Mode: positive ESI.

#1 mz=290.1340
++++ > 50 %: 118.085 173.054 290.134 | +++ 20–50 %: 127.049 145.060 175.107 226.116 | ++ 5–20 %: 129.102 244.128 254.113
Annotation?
C11H20N3O6+; most likely C11H19N3O6 as [M+H]+. No structure assigned. Estimated probability 0.95. tR 0.7 min.
Peak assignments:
  290.134 C11H20N3O6+ precursor
  254.113 C11H16N3O4+
  244.128 C10H18N3O4+
  226.116 C10H16N3O3+
  175.107 C7H15N2O3+
  173.054 C6H9N2O4+
  145.060 C5H9N2O3+
  129.102 C6H13N2O+
  127.049 C5H7N2O2+
  118.085 C5H12NO2+
Chance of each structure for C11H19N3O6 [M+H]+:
  0.49 Asp-Gly-Val, CC(C)C(NC(=O)CNC(=O)C(N)CC(=O)O)C(=O)O
  0.51 none of these

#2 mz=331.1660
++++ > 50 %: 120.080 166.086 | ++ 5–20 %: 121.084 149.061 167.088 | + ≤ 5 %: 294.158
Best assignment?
Composition C18H23N2O4+; not identified further. Estimated probability 1.00. tR 1.0 min.
Peak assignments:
  166.086 C9H12NO2+
  120.080 C8H10N+

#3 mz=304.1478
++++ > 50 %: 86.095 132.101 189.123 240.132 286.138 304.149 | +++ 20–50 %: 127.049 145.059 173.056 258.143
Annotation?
C12H22N3O6+; most likely C12H21N3O6 as [M+H]+. No structure assigned. Estimated probability 0.95. tR 1.9 min.
Peak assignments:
  304.149 C12H22N3O6+ precursor
  286.138 C12H20N3O5+
  258.143 C11H20N3O4+
  240.132 C11H18N3O3+
  189.123 C8H17N2O3+
  173.056 C9H7N3O+•
  145.059 C5H9N2O3+
  132.101 C6H14NO2+
  127.049 C5H7N2O2+
  86.095 C5H12N+
Chance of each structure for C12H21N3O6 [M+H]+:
  0.16 Asp-Gly-Leu, CC(C)CC(NC(=O)CNC(=O)C(N)CC(=O)O)C(=O)O
  0.09 Asp-Gly-Ile, CCC(C)C(NC(=O)CNC(=O)C(N)CC(=O)O)C(=O)O
  0.75 none of these

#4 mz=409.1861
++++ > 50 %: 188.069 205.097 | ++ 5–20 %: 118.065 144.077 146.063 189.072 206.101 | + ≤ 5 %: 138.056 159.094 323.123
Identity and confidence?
Composition C22H25N4O4+; not identified further. Estimated probability 0.99. tR 2.0 min.
Peak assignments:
  205.097 C11H13N2O2+
  188.069 C11H10NO2+
  118.065 C8H8N+

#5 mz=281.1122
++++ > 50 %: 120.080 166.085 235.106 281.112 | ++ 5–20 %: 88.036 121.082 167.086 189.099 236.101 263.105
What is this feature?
Composition C13H17N2O5+; not identified further. Estimated probability 1.00. tR 2.1 min.
Peak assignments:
  281.112 C13H17N2O5+ precursor
  235.106 C12H15N2O3+
  166.085 C9H12NO2+
  120.080 C8H10N+

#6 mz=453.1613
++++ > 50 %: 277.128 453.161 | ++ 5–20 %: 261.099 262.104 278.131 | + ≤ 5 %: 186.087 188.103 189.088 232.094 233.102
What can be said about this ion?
C19H25N4O9+; most likely C19H24N4O9 as [M+H]+. No structure assigned. Class: Organooxygen compounds. Estimated probability 0.90. tR 2.1 min.
Peak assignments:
  453.161 C19H25N4O9+ precursor
  277.128 C13H17N4O3+
  261.099 C17H13N2O+

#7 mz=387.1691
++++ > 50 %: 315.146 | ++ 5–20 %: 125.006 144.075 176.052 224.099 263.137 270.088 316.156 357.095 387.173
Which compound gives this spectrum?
Not annotated. tR 2.3 min.

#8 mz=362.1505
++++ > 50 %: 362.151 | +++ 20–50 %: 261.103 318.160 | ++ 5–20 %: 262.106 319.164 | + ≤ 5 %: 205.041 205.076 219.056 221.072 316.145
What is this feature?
[M+H]+, C18H20FN3O4, CC1COc2c(N3CCN(C)CC3)c(F)cc3c(=O)c(C(=O)O)cn1c23, Levofloxacin [level 2]. tR 2.7 min.
Peak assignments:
  362.151 C18H21FN3O4+ precursor
  318.160 C17H21FN3O2+
  316.145 C17H19FN3O2+
  261.103 C14H14FN2O2+
  221.072 C11H10FN2O2+
  219.056 C11H8FN2O2+
  205.076 C11H10FN2O+
  205.041 C10H6FN2O2+

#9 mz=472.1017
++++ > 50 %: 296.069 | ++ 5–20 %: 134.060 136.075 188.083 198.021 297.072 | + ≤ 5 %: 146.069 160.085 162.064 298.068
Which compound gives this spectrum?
C18H22N3O10S+; most likely C18H21N3O10S as [M+H]+. No structure assigned. Estimated probability 0.93. tR 2.9 min.
Peak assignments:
  296.069 C12H14N3O4S+
  198.021 C8H8NO3S+
  188.083 C7H14N3OS+
  162.064 C8H8N3O+
  136.075 C8H10NO+
  134.060 C8H8NO+
Chance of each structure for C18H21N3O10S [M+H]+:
  0.18 CC(=O)Nc1ccc(S(=O)(=O)N(c2cc(C)on2)C2OC(C(=O)O)C(O)C(O)C2O)cc1 (in silico)
  0.03 CC(=O)Nc1ccc(S(=O)(=O)Nc2cc(CC3OC(C(=O)O)C(O)C(O)C3O)on2)cc1 (in silico)
  0.79 none of these

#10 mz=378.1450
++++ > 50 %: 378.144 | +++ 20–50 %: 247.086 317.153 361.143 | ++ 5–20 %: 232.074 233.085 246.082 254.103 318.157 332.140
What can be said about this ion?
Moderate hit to Levofloxacin N-oxide, C1Oc2c(N3CC[N+](C)([O-])CC3)c(F)cc3c(=O)c(C(=O)O)cn(c23)C1C; C18H20FN3O5 as [M+H]+. The formula is firmer than the structure. tR 3.0 min.
Peak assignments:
  378.144 C18H21FN3O5+ precursor
  361.143 C18H20FN3O4+•
  332.140 C17H19FN3O3+
  317.153 C17H20FN3O2+•
  254.103 C15H14N2O2+•

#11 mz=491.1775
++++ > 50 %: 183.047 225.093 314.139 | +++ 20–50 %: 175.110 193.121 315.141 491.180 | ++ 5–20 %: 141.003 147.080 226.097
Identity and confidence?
No annotation. tR 3.0 min.

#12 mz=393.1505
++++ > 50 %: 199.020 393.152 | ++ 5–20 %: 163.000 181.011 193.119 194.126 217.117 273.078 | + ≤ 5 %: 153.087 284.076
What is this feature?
Composition C18H26NaO8+; not identified further. Estimated probability 0.91. tR 3.1 min.
Peak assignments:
  393.152 C18H26NaO8+ precursor
  199.020 C6H8NaO6+
  193.119 C10H18NaO2+
  181.011 C6H6NaO5+
  163.000 C6H4NaO4+
  153.087 C7H14NaO2+

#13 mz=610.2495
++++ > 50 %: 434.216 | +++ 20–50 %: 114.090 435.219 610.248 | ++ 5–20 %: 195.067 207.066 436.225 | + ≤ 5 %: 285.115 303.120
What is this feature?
C29H40NO13+; most likely C29H39NO13 as [M+H]+. No structure assigned. Estimated probability 0.99. tR 3.2 min.
Peak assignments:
  610.248 C29H40NO13+ precursor
  434.216 C23H32NO7+
  285.115 C10H21O9+
  114.090 C6H12NO+
Chance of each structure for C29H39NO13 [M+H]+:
  0.21 COc1c(C)c2c(c(OC3OC(C(=O)O)C(O)C(O)C3O)c1CC=C(C)CCC(=O)OCCN1CCOCC1)C(=O)OC2 (in silico)
  0.79 none of these

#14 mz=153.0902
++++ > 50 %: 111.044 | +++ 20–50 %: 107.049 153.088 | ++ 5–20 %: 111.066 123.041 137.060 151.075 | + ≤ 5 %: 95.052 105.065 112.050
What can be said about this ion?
Composition C9H13O2+; not identified further. May be an in-source fragment. Estimated probability 0.98. tR 3.3 min.
Peak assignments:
  153.088 C9H13O2+ precursor
  111.044 C6H7O2+
  107.049 C7H7O+

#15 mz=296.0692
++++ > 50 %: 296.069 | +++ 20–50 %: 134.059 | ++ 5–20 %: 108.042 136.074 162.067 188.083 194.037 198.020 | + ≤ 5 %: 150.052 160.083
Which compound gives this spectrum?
[M+H]+, C12H13N3O4S, CC(=O)Nc1ccc(S(=O)(=O)Nc2cc(C)on2)cc1, Acetyl-sulfamethoxazole [level 2]. tR 3.4 min.
Peak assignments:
  296.069 C12H14N3O4S+ precursor
  194.037 C8H8N3OS+
  162.067 C10H10O2+•
  136.074 C8H10NO+
  134.059 C8H8NO+

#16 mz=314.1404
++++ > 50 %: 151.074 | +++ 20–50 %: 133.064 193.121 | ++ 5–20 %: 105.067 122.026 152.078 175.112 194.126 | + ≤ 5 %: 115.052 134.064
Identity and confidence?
C15H24NO4S+; most likely C15H23NO4S as [M+H]+. No structure assigned. Estimated probability 0.92. tR 3.4 min.
Peak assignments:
  193.121 C12H17O2+
  151.074 C9H11O2+
  133.064 C9H9O+
  122.026 C3H8NO2S+

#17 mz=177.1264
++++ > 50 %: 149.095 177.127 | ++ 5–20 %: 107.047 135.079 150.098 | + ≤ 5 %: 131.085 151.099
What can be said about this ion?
Composition C12H17O+; not identified further. Estimated probability 1.00. tR 3.5 min.
Peak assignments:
  177.127 C12H17O+ precursor
  149.095 C10H13O+
  135.079 C9H11O+

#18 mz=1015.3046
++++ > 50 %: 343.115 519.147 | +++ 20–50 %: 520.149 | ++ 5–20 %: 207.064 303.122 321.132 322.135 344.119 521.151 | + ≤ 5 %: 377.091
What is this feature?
Composition C46H56NaO24+; not identified further. Estimated probability 1.00. tR 3.5 min.
Peak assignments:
  321.132 C17H21O6+
  303.122 C17H19O5+
  207.064 C11H11O4+

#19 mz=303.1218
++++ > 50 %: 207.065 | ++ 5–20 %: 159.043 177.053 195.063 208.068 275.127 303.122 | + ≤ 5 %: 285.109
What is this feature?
Composition C17H19O5+; not identified further. Estimated probability 1.00. tR 3.5 min.
Peak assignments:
  303.122 C17H19O5+ precursor
  275.127 C16H19O4+
  207.065 C11H11O4+
  195.063 C10H11O4+
  177.053 C10H9O3+
  159.043 C10H7O2+

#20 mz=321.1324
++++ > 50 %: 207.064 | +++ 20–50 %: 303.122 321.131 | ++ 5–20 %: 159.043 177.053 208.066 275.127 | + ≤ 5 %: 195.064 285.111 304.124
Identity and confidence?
Putatively mycophenolic acid (C17H20O6, [M+H]+): COc1c(C)c2c(c(O)c1CC=C(C)CCC(=O)O)C(=O)OC2 Possibly an in-source product of scan 18. tR 3.5 min.
Peak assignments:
  321.131 C17H21O6+ precursor
  303.122 C17H19O5+
  285.111 C17H17O4+
  275.127 C16H19O4+
  207.064 C11H11O4+
  195.064 C10H11O4+
  177.053 C10H9O3+
  159.043 C10H7O2+

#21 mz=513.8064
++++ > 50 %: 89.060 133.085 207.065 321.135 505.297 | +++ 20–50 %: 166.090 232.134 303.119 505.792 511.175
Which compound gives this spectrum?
Not annotated. tR 3.6 min.

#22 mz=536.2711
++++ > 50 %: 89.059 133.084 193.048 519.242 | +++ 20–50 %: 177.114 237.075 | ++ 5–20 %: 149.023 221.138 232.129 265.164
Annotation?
Composition C24H42NO12+; not identified further. Estimated probability 0.95. tR 3.6 min.
Peak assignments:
  519.242 C24H39O12+
  265.164 C12H25O6+
  237.075 C12H13O5+
  221.138 C10H21O5+
  193.048 C10H9O4+
  177.114 C11H15NO+•
  89.059 C4H9O2+

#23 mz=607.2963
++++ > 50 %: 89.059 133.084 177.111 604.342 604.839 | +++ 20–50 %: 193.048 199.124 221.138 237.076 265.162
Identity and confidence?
C28H47O14+; most likely C28H46O14 as [M+H]+. No structure assigned. Class: Benzene and substituted derivatives. Estimated probability 0.96. tR 3.7 min.
Peak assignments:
  265.162 C12H25O6+
  221.138 C10H21O5+
  193.048 C10H9O4+
  177.111 C8H17O4+
  133.084 C6H13O3+
  89.059 C4H9O2+
Chance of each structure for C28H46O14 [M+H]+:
  0.07 O=C(O)c1ccccc1C(=O)OCCOCCOCCOCCOCCOCCOCCOCCOCCOCCO (in silico)
  0.04 O=C(OCCOCCOCCOCCOCCO)c1ccc(C(=O)OCCOCCOCCOCCOCCO)cc1
  0.03 O=C(OCCOCCOCCOCCOCCO)c1ccccc1C(=O)OCCOCCOCCOCCOCCO (in silico)
  0.86 none of these

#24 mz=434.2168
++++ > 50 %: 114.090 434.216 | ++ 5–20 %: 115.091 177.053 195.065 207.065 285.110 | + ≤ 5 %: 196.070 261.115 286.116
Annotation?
Level 3: C23H31NO7 | [M+H]+ | mycophenolate mofetil or isomer | Oc1c(CC=C(C)CCC(=O)OCCN2CCOCC2)c(OC)c(C)c2c1C(=O)OC2. tR 3.9 min.
Peak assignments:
  434.216 C23H32NO7+ precursor
  285.110 C17H17O4+
  207.065 C11H11O4+
  195.065 C10H11O4+
  177.053 C10H9O3+
  114.090 C6H12NO+

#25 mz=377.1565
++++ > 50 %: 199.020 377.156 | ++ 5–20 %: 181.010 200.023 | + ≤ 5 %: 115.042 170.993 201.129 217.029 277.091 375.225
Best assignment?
C18H26NaO7+; most likely C18H26O7 as [M+Na]+. No structure assigned. Estimated probability 0.95. tR 4.2 min.
Peak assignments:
  377.156 C18H26NaO7+ precursor
  217.029 C6H10NaO7+
  199.020 C6H8NaO6+
  181.010 C6H6NaO5+
Chance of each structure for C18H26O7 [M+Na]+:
  0.21 Propofol .beta.-Glucuronide, CC(C)c1cccc(C(C)C)c1OC1OC(C(=O)O)C(O)C(O)C1O
  0.79 none of these

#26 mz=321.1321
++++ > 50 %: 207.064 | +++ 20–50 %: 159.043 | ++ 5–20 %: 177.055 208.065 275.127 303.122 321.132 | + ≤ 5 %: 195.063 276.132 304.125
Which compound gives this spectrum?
mycophenolic acid, C17H20O6, [M+H]+, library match (level 2). SMILES COc1c(C)c2c(c(O)c1CC=C(C)CCC(=O)O)C(=O)OC2. tR 4.5 min.
Peak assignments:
  321.132 C17H21O6+ precursor
  303.122 C17H19O5+
  275.127 C16H19O4+
  207.064 C11H11O4+
  177.055 C10H9O3+
  159.043 C10H7O2+

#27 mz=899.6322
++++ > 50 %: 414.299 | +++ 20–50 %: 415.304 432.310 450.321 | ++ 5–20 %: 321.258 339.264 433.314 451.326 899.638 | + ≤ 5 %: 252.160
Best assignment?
Composition C52H87N2O10+; not identified further. Estimated probability 1.00. tR 4.8 min.
Peak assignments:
  899.638 C52H87N2O10+ precursor
  450.321 C26H44NO5+
  432.310 C26H42NO4+
  414.299 C26H40NO3+

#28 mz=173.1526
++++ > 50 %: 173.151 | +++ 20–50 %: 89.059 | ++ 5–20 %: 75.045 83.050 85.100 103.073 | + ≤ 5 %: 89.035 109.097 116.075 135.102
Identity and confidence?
C10H21O2+; most likely C10H20O2 as [M+H]+. No structure assigned. Estimated probability 0.93. tR 5.6 min.
Peak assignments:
  173.151 C10H21O2+ precursor
  85.100 C6H13+
Chance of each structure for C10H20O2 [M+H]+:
  0.33 Capric acid, CCCCCCCCCC(=O)O
  0.67 none of these

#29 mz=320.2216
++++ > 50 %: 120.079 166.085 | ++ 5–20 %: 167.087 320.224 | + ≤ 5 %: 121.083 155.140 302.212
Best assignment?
Phe-C10:0, C19H29NO3, [M+H]+, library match (level 2). SMILES CCCCCCCCCC(=O)NC(Cc1ccccc1)C(=O)O. tR 5.8 min.
Peak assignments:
  166.085 C9H12NO2+
  120.079 C8H10N+ phenylalanine immonium

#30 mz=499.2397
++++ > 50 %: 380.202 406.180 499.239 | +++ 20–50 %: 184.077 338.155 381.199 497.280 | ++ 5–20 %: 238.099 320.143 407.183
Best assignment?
Not annotated. tR 6.0 min.

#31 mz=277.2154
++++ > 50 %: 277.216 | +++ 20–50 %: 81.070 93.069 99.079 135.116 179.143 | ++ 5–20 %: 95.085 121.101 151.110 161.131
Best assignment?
Composition C18H29O2+; not identified further. Estimated probability 1.00. tR 6.1 min.
Peak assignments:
  277.216 C18H29O2+ precursor
  179.143 C12H19O+
  161.131 C12H17+
  135.116 C10H15+
  121.101 C9H13+
  99.079 C6H11O+
  95.085 C7H11+
  93.069 C7H9+
  81.070 C6H9+

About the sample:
Organism or sample type: Homo sapiens
Instrument: maXis
Study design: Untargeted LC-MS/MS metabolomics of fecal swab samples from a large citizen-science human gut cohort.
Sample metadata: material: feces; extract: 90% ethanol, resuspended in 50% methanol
Title: AmericanGut3K dataset
Keywords: Fecal
